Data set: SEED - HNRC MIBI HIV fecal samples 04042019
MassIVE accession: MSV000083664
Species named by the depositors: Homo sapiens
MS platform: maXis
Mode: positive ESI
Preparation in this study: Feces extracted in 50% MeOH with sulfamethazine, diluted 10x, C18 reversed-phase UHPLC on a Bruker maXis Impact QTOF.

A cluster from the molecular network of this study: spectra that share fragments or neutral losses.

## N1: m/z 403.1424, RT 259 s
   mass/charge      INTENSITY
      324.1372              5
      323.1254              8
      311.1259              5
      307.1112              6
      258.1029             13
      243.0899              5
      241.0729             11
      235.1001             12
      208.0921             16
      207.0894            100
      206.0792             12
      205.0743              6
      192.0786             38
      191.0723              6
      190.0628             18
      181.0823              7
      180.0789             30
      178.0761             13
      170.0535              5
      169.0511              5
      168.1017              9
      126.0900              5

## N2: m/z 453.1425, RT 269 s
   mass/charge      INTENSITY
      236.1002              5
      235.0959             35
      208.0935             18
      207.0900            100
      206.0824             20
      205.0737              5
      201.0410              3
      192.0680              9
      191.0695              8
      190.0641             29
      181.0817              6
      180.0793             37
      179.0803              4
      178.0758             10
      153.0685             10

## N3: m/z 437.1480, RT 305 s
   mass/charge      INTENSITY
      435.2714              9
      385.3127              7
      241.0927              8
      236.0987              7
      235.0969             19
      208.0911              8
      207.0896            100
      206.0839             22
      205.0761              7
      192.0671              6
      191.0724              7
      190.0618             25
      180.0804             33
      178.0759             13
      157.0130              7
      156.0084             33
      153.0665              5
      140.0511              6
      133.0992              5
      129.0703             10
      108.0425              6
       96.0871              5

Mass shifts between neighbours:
N2 = N3 +O (15.9945)
N2 = N1 +H2O3 (50.0001)

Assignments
N3: [M+H]+ of C22H21ClN6O2. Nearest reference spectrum Losartan carboxylic acid, CCCCc1nc(Cl)c(C(=O)O)n1Cc1ccc(-c2ccccc2-c2nn[nH]n2)cc1; the fit is partial, so an isomer is as likely.
N2: Ion formula C22H22ClN6O3+; adduct and structure open.
N1: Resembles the [M+H]+ spectrum of Losartan Carboxaldehyde (CCCCc1nc(Cl)c(C=O)n1Cc1ccc(-c2ccccc2-c2nn[nH]n2)cc1, m/z 421.1538); the precursor differs by -H2O. 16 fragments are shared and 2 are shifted. That gives C22H20ClN6+. The formula is firmer than the structure.
